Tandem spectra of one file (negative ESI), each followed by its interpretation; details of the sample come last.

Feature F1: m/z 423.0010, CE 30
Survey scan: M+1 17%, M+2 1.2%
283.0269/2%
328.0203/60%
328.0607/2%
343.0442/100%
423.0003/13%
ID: C17H11O11S-; most likely C17H12O11S as [M-H]-. No structure assigned. Confidence 0.99. Observed at 1.0 min.
Peak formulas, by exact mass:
343.0442 = C17H11O8- (loss of SO3)
423.0003 = precursor

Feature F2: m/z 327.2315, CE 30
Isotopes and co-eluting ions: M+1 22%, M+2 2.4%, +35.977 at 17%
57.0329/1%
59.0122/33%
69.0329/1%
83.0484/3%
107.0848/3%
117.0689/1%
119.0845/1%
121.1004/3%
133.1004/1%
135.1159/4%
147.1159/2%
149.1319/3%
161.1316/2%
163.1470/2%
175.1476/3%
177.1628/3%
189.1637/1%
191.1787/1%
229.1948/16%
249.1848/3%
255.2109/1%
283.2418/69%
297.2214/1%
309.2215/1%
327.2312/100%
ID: C22H32O2, seen as [M-H]-: FA 22:6. (fatty acid). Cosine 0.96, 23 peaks. Observed at 1.0 min.
Peak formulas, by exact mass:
57.0329 = C3H5O-
59.0122 = C2H3O2-
69.0329 = C4H5O-
83.0484 = C5H7O-
107.0848 = C8H11-
117.0689 = C9H9-
119.0845 = C9H11-
121.1004 = C9H13-
133.1004 = C10H13-
135.1159 = C10H15-
147.1159 = C11H15-
149.1319 = C11H17-
161.1316 = C12H17-
163.1470 = C12H19-
175.1476 = C13H19-
177.1628 = C13H21-
189.1637 = C14H21-
191.1787 = C14H23-
229.1948 = C17H25- (loss of C5H6O2)
249.1848 = C16H25O2- (loss of C6H6)
255.2109 = C19H27- (loss of C3H4O2)
283.2418 = C21H31- (loss of CO2)
309.2215 = C22H29O- (loss of H2O)
327.2312 = precursor

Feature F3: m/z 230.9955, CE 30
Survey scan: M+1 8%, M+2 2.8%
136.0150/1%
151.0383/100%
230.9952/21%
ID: C8H7O6S-; most likely C8H8O6S as [M-H]-. No structure assigned. Confidence 0.98. Observed at 1.0 min.
Peak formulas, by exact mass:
151.0383 = C8H7O3- (loss of SO3)
230.9952 = precursor
Structure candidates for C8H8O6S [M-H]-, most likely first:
methyl-4-hydroxybenzoate O-sulfate, COC(=O)c1ccc(OS(=O)(=O)O)cc1 (0.49)
Vanillin-4-sulfate, COc1cc(C=O)ccc1OS(=O)(=O)O (0.04)
COC(=O)c1cccc(OS(=O)(=O)O)c1 (in silico) (0.03)
other (0.44)

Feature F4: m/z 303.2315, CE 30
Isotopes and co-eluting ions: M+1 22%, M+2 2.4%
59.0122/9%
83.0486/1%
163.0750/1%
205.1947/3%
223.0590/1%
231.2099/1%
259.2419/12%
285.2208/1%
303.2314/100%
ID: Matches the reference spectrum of FA 20:4: C20H32O2, ion [M-H]-. Class: fatty acid. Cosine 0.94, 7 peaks. Observed at 1.0 min.
Peak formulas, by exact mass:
59.0122 = C2H3O2-
83.0486 = C5H7O-
163.0750 = C10H11O2-
205.1947 = C15H25- (loss of C5H6O2)
231.2099 = C17H27- (loss of C3H4O2)
259.2419 = C19H31- (loss of CO2)
285.2208 = C20H29O- (loss of H2O)
303.2314 = precursor

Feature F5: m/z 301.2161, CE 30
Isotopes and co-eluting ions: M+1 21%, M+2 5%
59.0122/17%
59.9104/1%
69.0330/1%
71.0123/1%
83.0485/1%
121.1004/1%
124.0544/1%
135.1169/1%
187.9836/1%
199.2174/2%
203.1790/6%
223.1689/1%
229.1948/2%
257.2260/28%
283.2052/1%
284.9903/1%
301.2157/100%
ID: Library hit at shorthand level: FA 20:5 | C20H30O2 | [M-H]-. (fatty acid). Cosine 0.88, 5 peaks. Observed at 1.0 min.
Peak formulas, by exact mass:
59.0122 = C2H3O2-
83.0485 = C5H7O-
135.1169 = C10H15-
203.1790 = C15H23- (loss of C5H6O2)
257.2260 = C19H29- (loss of CO2)
301.2157 = precursor

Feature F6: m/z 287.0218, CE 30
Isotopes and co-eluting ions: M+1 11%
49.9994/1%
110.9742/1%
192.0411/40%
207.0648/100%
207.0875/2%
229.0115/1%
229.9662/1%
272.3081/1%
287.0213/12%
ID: C11H11O7S-; most likely C11H12O7S as [M-H]-. No structure assigned. Confidence 0.99. Observed at 1.1 min.
Peak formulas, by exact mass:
192.0411 = C10H8O4-•
207.0648 = C11H11O4- (loss of SO3)
287.0213 = precursor

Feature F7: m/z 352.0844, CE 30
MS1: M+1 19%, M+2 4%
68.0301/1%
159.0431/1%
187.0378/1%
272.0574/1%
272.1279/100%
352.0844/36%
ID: C16H18NO6S-; most likely C16H19NO6S as [M-H]-. No structure assigned. Confidence 0.97. Observed at 1.1 min.
Peak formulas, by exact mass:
272.1279 = C16H18NO3- (loss of SO3)
352.0844 = precursor

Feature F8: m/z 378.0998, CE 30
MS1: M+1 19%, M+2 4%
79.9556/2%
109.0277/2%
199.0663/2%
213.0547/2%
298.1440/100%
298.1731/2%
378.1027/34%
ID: C18H20NO6S-; most likely C18H21NO6S as [M-H]-. No structure assigned. Confidence 0.95. Observed at 1.1 min.
Peak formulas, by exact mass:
298.1440 = C18H20NO3- (loss of SO3)

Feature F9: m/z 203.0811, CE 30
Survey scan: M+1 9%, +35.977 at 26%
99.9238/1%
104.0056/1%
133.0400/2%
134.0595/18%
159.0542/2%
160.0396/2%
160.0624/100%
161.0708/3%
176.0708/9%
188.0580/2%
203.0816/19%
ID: The ion is C11H11N2O2-. Confidence 0.92. Observed at 1.1 min.
Peak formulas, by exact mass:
134.0595 = C8H8NO- (loss of C3H3NO)
160.0624 = C9H8N2O-•
176.0708 = C10H10NO2- (loss of HCN)
203.0816 = precursor

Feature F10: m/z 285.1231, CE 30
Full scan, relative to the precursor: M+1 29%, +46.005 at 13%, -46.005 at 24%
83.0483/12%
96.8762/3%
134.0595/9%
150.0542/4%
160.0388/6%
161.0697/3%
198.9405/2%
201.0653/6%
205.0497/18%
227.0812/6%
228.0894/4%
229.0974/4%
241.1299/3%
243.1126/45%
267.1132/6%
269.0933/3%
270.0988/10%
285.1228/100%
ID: The ion is C16H17N2O3-. Confidence 0.95. Observed at 1.1 min.
Peak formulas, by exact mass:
83.0483 = C5H7O-
134.0595 = C8H8NO-
150.0542 = C8H8NO2-
160.0388 = C9H6NO2-
161.0697 = C9H9N2O-
201.0653 = C11H9N2O2- (loss of C5H8O)
227.0812 = C13H11N2O2- (loss of C3H6O)
229.0974 = C13H13N2O2- (loss of C3H4O)
243.1126 = C14H15N2O2- (loss of C2H2O)
267.1132 = C16H15N2O2- (loss of H2O)
270.0988 = C15H14N2O3-•
285.1228 = precursor

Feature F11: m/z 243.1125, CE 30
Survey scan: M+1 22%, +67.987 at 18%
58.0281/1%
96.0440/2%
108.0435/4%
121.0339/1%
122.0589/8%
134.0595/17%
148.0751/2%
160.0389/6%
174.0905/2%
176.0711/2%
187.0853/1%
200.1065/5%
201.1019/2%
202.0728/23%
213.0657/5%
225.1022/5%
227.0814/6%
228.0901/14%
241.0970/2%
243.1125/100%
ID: C14H15N2O2-; most likely C14H16N2O2 as [M-H]-. No structure assigned. Confidence 0.98. Observed at 1.1 min.
Peak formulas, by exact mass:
58.0281 = C2H4NO-
96.0440 = C5H6NO-
108.0435 = C6H6NO-
122.0589 = C7H8NO-
134.0595 = C8H8NO-
148.0751 = C9H10NO- (loss of C5H5NO)
160.0389 = C9H6NO2- (loss of C5H9N)
174.0905 = C11H12NO- (loss of C3H3NO)
176.0711 = C10H10NO2- (loss of C4H5N)
187.0853 = C11H11N2O- (loss of C3H4O)
200.1065 = C13H14NO- (loss of HNCO)
201.1019 = C12H13N2O- (loss of C2H2O)
202.0728 = C11H10N2O2-•
213.0657 = C12H9N2O2- (loss of C2H6)
225.1022 = C14H13N2O- (loss of H2O)
227.0814 = C13H11N2O2- (loss of CH4)
243.1125 = precursor

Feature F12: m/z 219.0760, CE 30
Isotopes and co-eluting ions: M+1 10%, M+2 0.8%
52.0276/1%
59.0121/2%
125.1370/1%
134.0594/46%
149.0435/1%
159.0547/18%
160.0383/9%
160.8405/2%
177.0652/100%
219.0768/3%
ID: Tentative composition C11H11N2O3-. Confidence 0.74. Observed at 1.2 min.
Peak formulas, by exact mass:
134.0594 = C8H8NO- (loss of C3H3NO2)
159.0547 = C9H7N2O- (loss of C2H4O2)
160.0383 = C9H6NO2- (loss of C2H5NO)
177.0652 = C9H9N2O2- (loss of C2H2O)
219.0768 = precursor

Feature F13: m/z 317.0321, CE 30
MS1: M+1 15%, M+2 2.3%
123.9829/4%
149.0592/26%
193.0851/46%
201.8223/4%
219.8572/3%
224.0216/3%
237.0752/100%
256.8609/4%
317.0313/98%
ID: C12H13O8S-; most likely C12H14O8S as [M-H]-. No structure assigned. Confidence 0.99. Observed at 1.2 min.
Peak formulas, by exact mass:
149.0592 = C9H9O2-
193.0851 = C11H13O3-
237.0752 = C12H13O5- (loss of SO3)
317.0313 = precursor

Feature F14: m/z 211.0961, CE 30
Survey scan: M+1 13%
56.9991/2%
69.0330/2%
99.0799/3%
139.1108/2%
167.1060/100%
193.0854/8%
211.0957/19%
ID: Tentative composition C11H15O4-. Confidence 0.63. Observed at 1.2 min.
Peak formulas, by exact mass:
167.1060 = C10H15O2- (loss of CO2)
193.0854 = C11H13O3- (loss of H2O)
211.0957 = precursor
Structure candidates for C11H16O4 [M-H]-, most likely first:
Methylenolactocin, C=C1C(=O)OC(CCCCC)C1C(=O)O (0.16)
4-pentyl-3,3a,4,6a-tetrahydrofuro[2,3-c]furan-2,6-dione, CCCCCC1OC(=O)C2OC(=O)CC12 (0.07)
other (0.77)

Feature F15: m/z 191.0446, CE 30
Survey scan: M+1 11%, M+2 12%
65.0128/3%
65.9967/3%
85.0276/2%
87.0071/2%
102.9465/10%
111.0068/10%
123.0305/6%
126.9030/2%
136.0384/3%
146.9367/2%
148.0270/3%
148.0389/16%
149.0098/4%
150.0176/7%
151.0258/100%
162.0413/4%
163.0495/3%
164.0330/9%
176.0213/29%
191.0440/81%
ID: C9H7N2O3- fits the precursor and fragments; [M-H]- of C9H8N2O3. Structure not assigned. Observed at 1.3 min.
Peak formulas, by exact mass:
111.0068 = C5H3O3- (loss of C4H4N2)
148.0389 = C8H6NO2- (loss of HNCO)
150.0176 = C7H4NO3- (loss of C2H3N)
151.0258 = C7H5NO3-•
164.0330 = C8H6NO3- (loss of HCN)
191.0440 = precursor

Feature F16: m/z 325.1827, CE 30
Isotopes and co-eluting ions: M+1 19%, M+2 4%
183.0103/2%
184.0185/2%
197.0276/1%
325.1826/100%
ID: C18H29O3S-; most likely C18H30O3S as [M-H]-. No structure assigned. Likely class: Benzene and substituted derivatives. Confidence 0.91. Observed at 1.3 min.
Peak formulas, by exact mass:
183.0103 = C8H7O3S-
184.0185 = C8H8O3S-•
325.1826 = precursor
Structure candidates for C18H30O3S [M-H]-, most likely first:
Dodecylbenzenesulfonic acid, CCCCCCCCCCCCc1ccc(S(=O)(=O)O)cc1 (0.30)
4-dodecan-2-ylbenzenesulfonic acid, CCCCCCCCCCC(C)c1ccc(S(=O)(=O)O)cc1 (0.09)
4-dodecan-3-ylbenzenesulfonic acid, CCCCCCCCCC(CC)c1ccc(S(=O)(=O)O)cc1 (0.07)
4-(4,6,8-trimethylnonan-2-yl)benzenesulfonic acid, CC(C)CC(C)CC(C)CC(C)c1ccc(S(=O)(=O)O)cc1 (0.06)
3-dodecylbenzenesulfonic acid, CCCCCCCCCCCCc1cccc(S(=O)(=O)O)c1 (0.04)
other (0.44)

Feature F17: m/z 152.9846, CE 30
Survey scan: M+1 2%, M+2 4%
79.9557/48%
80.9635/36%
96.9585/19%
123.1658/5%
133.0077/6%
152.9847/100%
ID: C3H5O5S-; most likely C3H6O5S as [M-H]-. No structure assigned. Confidence 0.96. Observed at 1.5 min.
Peak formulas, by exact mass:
80.9635 = HO3S- (loss of C3H4O2)
96.9585 = HO4S- (loss of C3H4O)
152.9847 = precursor
Structure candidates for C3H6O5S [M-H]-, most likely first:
2-oxopropyl hydrogen sulfate, CC(=O)COS(=O)(=O)O (0.15)
2-hydroxy-1-oxopropane-1-sulfonic acid, CC(O)C(=O)S(=O)(=O)O (0.14)
ethoxy(oxo)methanesulfonic acid, CCOC(=O)S(=O)(=O)O (0.05)
oxiran-2-ylmethyl hydrogen sulfate, O=S(=O)(O)OCC1CO1 (0.04)
other (0.62)

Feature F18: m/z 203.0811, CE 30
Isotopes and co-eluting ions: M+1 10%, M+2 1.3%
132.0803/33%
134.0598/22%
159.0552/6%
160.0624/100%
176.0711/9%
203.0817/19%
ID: The ion is C11H11N2O2-. Confidence 0.92. Observed at 1.5 min.
Peak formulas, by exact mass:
132.0803 = C9H10N- (loss of C2HNO2)
134.0598 = C8H8NO- (loss of C3H3NO)
159.0552 = C9H7N2O- (loss of C2H4O)
160.0624 = C9H8N2O-•
176.0711 = C10H10NO2- (loss of HCN)
203.0817 = precursor

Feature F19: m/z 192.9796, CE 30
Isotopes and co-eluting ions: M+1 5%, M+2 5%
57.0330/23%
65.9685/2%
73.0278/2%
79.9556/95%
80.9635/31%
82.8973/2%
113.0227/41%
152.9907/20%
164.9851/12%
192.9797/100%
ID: C5H5O6S-; most likely C5H6O6S as [M-H]-. No structure assigned. Confidence 0.96. Observed at 1.5 min.
Peak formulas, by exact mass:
57.0330 = C3H5O-
80.9635 = HO3S-
113.0227 = C5H5O3- (loss of SO3)
164.9851 = C4H5O5S- (loss of CO)
192.9797 = precursor

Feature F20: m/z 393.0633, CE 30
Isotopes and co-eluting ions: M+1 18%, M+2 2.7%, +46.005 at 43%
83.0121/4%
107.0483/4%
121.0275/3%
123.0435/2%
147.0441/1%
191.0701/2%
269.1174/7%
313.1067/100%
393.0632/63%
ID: C18H17O8S-; most likely C18H18O8S as [M-H]-. No structure assigned. Likely class: Furanoid lignans. Confidence 0.95. Observed at 1.5 min.
Peak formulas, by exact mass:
269.1174 = C17H17O3-
313.1067 = C18H17O5- (loss of SO3)
393.0632 = precursor

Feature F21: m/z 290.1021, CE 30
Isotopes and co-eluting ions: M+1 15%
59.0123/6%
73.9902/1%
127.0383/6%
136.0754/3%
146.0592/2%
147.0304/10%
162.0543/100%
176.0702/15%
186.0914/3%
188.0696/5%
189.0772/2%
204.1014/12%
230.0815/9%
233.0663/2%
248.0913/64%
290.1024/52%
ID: C15H16NO5-; most likely C15H17NO5 as [M-H]-. No structure assigned. Confidence 0.90. Observed at 1.5 min.
Peak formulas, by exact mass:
59.0123 = C2H3O2-
127.0383 = C6H7O3-
147.0304 = C8H5NO2-•
162.0543 = C9H8NO2-
176.0702 = C10H10NO2-
188.0696 = C11H10NO2-
204.1014 = C12H14NO2- (loss of C3H2O3)
230.0815 = C13H12NO3- (loss of C2H4O2)
248.0913 = C13H14NO4- (loss of C2H2O)
290.1024 = precursor

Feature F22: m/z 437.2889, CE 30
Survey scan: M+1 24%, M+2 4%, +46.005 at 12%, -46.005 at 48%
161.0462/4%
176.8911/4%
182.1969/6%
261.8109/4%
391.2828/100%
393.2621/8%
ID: The ion is C25H41O6-. Confidence 0.99. Observed at 1.5 min.
Peak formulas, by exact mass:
391.2828 = C24H39O4- (loss of CH2O2)
393.2621 = C23H37O5- (loss of C2H4O)

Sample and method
Sample origin: Homo sapiens
MS platform: Thermo Q Exactive Plus Orbitrap
This injection: material: jejunum lumen supernatant; time: time point 3; method: HILIC, negative mode; factor: Time point 3
Data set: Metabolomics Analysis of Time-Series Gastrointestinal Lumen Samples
